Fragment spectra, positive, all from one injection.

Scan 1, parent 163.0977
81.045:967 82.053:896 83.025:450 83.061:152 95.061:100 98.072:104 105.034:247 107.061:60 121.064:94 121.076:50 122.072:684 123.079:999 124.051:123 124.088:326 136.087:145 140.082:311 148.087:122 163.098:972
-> The ion is C8H11N4+. Retention time: 418 s.
Annotated peaks: 81.045: C4H5N2+ (C4H6N2 lost); 83.061: C4H7N2+ (C4H4N2 lost); 95.061: C5H7N2+ (C3H4N2 lost); 98.072: C4H8N3+ (C4H3N lost); 107.061: C6H7N2+ (C2H4N2 lost); 121.076: C7H9N2+ (CH2N2 lost); 122.072: C6H8N3+ (C2H3N lost); 123.079: C6H9N3+•; 124.088: C6H10N3+ (C2HN lost); 136.087: C7H10N3+ (HCN lost); 163.098: C8H11N4+ (precursor)

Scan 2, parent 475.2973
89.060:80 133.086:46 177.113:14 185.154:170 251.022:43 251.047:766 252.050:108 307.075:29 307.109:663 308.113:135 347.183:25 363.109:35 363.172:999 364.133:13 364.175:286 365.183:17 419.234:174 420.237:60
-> Likely formula C28H43O4P ([M+H]+, ion C28H44O4P+). Retention time: 392 s.
Possible structures for C28H43O4P [M+H]+ (probability): bis(2,4-ditert-butylphenyl) hydrogen phosphate, CC(C)(C)c1ccc(OP(=O)(O)Oc2ccc(C(C)(C)C)cc2C(C)(C)C)c(C(C)(C)C)c1 (0.30); bis(2,6-ditert-butylphenyl) hydrogen phosphate, CC(C)(C)c1cccc(C(C)(C)C)c1OP(=O)(O)Oc1c(C(C)(C)C)cccc1C(C)(C)C (0.07); CC(C)(C)CC(C)(C)c1ccc(OP(=O)(O)Oc2ccc(C(C)(C)CC(C)(C)C)cc2)cc1 (0.04); bis(3,5-ditert-butylphenyl) hydrogen phosphate, CC(C)(C)c1cc(OP(=O)(O)Oc2cc(C(C)(C)C)cc(C(C)(C)C)c2)cc(C(C)(C)C)c1 (0.03); not listed (0.56)
Annotated peaks: 251.047: C12H12O4P+; 307.109: C16H20O4P+; 363.172: C20H28O4P+; 419.234: C24H36O4P+ (C4H8 lost)

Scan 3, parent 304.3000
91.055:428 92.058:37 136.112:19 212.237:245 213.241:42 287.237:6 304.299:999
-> The ion is C21H38N+. Retention time: 441 s.
Annotated peaks: 91.055: C7H7+; 136.112: C9H14N+; 212.237: C14H30N+ (C7H8 lost); 304.299: C21H38N+ (precursor)

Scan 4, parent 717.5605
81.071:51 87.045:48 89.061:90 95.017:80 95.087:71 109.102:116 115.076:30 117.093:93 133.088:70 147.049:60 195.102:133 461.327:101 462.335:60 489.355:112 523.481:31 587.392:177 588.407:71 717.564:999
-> No confident match or formula. Retention time: 448 s.

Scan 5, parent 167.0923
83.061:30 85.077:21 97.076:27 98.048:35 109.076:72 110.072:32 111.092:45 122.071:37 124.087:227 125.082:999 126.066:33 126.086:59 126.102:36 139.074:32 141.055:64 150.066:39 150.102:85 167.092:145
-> The ion is C7H11N4O+. Retention time: 442 s.
Annotated peaks: 109.076: C6H9N2+ (CH2N2O lost); 111.092: C6H11N2+ (CN2O lost); 124.087: C6H10N3+ (HNCO lost); 125.082: C5H9N4+ (C2H2O lost); 167.092: C7H11N4O+ (precursor)

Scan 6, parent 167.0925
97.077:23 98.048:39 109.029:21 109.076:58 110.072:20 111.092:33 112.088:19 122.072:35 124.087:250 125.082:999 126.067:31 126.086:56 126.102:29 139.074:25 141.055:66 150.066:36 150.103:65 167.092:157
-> The ion is C7H11N4O+. Retention time: 421 s.
Annotated peaks: 109.076: C6H9N2+ (CH2N2O lost); 124.087: C6H10N3+ (HNCO lost); 125.082: C5H9N4+ (C2H2O lost); 167.092: C7H11N4O+ (precursor)

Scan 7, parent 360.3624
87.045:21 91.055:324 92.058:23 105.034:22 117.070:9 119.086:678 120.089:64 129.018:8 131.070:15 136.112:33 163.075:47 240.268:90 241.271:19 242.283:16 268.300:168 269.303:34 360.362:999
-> The ion is C25H46N+. Retention time: 388 s.
Annotated peaks: 91.055: C7H7+; 119.086: C9H11+; 136.112: C9H14N+; 240.268: C16H34N+; 268.300: C18H38N+ (C7H8 lost); 360.362: C25H46N+ (precursor)

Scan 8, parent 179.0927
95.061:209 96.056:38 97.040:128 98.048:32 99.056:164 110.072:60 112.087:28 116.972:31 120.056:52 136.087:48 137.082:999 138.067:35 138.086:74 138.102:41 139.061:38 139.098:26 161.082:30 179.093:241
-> The ion is C8H11N4O+. Retention time: 397 s.
Annotated peaks: 95.061: C5H7N2+ (C3H4N2O lost); 97.040: C4H5N2O+ (C4H6N2 lost); 99.056: C4H7N2O+ (C4H4N2 lost); 110.072: C5H8N3+ (C3H3NO lost); 120.056: C6H6N3+ (C2H5NO lost); 136.087: C7H10N3+ (HNCO lost); 137.082: C6H9N4+ (C2H2O lost); 179.093: C8H11N4O+ (precursor)

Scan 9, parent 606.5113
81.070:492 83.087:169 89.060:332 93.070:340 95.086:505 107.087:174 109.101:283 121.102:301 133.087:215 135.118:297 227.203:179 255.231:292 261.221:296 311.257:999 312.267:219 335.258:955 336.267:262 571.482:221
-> Best ion formula, uncertain: C37H68NO5+. Retention time: 429 s.
Annotated peaks: 81.070: C6H9+; 93.070: C7H9+; 95.086: C7H11+; 109.101: C8H13+; 121.102: C9H13+; 255.231: C16H31O2+; 261.221: C18H29O+; 311.257: C19H35O3+; 335.258: C21H35O3+; 336.267: C21H36O3+•

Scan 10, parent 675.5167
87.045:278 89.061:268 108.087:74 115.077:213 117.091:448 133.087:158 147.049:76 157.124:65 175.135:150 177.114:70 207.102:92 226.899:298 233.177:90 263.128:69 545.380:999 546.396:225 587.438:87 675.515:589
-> Not annotated. Retention time: 428 s.

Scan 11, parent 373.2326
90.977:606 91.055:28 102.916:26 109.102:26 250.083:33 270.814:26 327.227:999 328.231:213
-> Not annotated. Retention time: 442 s.

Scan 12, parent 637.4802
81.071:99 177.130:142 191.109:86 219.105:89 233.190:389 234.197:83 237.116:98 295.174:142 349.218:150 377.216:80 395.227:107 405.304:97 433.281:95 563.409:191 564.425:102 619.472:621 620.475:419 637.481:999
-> Not annotated. Retention time: 430 s.

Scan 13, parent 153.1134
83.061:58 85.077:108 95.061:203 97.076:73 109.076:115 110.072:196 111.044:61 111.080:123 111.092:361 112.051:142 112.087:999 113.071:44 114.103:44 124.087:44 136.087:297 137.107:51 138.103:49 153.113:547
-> The ion is C7H13N4+. Retention time: 430 s.
Annotated peaks: 83.061: C4H7N2+ (C3H6N2 lost); 85.077: C4H9N2+ (C3H4N2 lost); 95.061: C5H7N2+ (C2H6N2 lost); 97.076: C5H9N2+ (C2H4N2 lost); 109.076: C6H9N2+ (CH4N2 lost); 110.072: C5H8N3+ (C2H5N lost); 111.092: C6H11N2+ (CH2N2 lost); 112.087: C5H10N3+ (C2H3N lost); 114.103: C5H12N3+ (C2HN lost); 124.087: C6H10N3+ (CH3N lost); 136.087: C7H10N3+ (NH3 lost); 153.113: C7H13N4+ (precursor)

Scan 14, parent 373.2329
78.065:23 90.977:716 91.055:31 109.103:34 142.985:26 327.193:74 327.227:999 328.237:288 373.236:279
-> No annotation. Retention time: 448 s.

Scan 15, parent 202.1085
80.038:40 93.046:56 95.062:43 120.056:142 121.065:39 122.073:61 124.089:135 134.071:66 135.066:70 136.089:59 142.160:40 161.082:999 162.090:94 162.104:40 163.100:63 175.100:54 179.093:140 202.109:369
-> The ion is C10H12N5+. This ion alone may not settle the call. Retention time: 451 s.
Annotated peaks: 120.056: C6H6N3+ (C4H6N2 lost); 134.071: C7H8N3+ (C3H4N2 lost); 135.066: C6H7N4+ (C4H5N lost); 161.082: C8H9N4+ (C2H3N lost); 202.109: C10H12N5+ (precursor)

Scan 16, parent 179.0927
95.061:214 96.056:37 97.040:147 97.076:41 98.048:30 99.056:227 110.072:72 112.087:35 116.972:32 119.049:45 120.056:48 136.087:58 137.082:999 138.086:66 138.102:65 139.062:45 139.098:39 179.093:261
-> The ion is C8H11N4O+. Retention time: 421 s.
Annotated peaks: 95.061: C5H7N2+ (C3H4N2O lost); 97.040: C4H5N2O+ (C4H6N2 lost); 97.076: C5H9N2+ (C3H2N2O lost); 99.056: C4H7N2O+ (C4H4N2 lost); 110.072: C5H8N3+ (C3H3NO lost); 120.056: C6H6N3+ (C2H5NO lost); 136.087: C7H10N3+ (HNCO lost); 137.082: C6H9N4+ (C2H2O lost); 139.062: C5H7N4O+ (C3H4 lost); 179.093: C8H11N4O+ (precursor)

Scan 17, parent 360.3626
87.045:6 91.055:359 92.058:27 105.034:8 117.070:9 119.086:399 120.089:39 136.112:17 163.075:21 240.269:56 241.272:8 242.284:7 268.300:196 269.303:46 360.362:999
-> The ion is C25H46N+. Retention time: 412 s.
Annotated peaks: 91.055: C7H7+; 119.086: C9H11+; 136.112: C9H14N+; 240.269: C16H34N+; 268.300: C18H38N+ (C7H8 lost); 360.362: C25H46N+ (precursor)

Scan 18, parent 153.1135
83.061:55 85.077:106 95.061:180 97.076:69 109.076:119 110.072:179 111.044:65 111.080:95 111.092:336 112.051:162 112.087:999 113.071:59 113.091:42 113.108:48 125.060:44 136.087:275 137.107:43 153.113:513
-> The ion is C7H13N4+. Retention time: 454 s.
Annotated peaks: 83.061: C4H7N2+ (C3H6N2 lost); 85.077: C4H9N2+ (C3H4N2 lost); 95.061: C5H7N2+ (C2H6N2 lost); 97.076: C5H9N2+ (C2H4N2 lost); 109.076: C6H9N2+ (CH4N2 lost); 110.072: C5H8N3+ (C2H5N lost); 111.092: C6H11N2+ (CH2N2 lost); 112.087: C5H10N3+ (C2H3N lost); 113.108: C6H13N2+ (CN2 lost); 136.087: C7H10N3+ (NH3 lost); 153.113: C7H13N4+ (precursor)

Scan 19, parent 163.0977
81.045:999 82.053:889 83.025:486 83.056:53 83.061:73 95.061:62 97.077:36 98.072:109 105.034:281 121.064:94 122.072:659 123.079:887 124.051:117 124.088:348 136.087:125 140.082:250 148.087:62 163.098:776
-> The ion is C8H11N4+. Retention time: 384 s.
Annotated peaks: 81.045: C4H5N2+ (C4H6N2 lost); 83.061: C4H7N2+ (C4H4N2 lost); 95.061: C5H7N2+ (C3H4N2 lost); 98.072: C4H8N3+ (C4H3N lost); 122.072: C6H8N3+ (C2H3N lost); 123.079: C6H9N3+•; 124.088: C6H10N3+ (C2HN lost); 136.087: C7H10N3+ (HCN lost); 163.098: C8H11N4+ (precursor)

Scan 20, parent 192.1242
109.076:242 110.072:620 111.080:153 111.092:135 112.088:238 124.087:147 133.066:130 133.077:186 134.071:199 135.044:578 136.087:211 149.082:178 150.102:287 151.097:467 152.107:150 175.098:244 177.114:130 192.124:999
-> The ion is C9H14N5+. Retention time: 420 s.
Annotated peaks: 109.076: C6H9N2+ (C3H5N3 lost); 110.072: C5H8N3+ (C4H6N2 lost); 111.092: C6H11N2+ (C3H3N3 lost); 112.088: C5H10N3+ (C4H4N2 lost); 124.087: C6H10N3+ (C3H4N2 lost); 134.071: C7H8N3+ (C2H6N2 lost); 136.087: C7H10N3+ (C2H4N2 lost); 149.082: C7H9N4+ (C2H5N lost); 150.102: C8H12N3+ (CH2N2 lost); 151.097: C7H11N4+ (C2H3N lost); 152.107: C7H12N4+•; 175.098: C9H11N4+ (NH3 lost); 192.124: C9H14N5+ (precursor)

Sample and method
Listed for the study as a whole: Homo sapiens, environmental samples
Mass spectrometer: Orbitrap (Q-Exactive)
Study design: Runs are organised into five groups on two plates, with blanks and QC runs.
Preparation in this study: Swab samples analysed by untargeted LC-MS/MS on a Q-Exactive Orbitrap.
This injection: material: swab
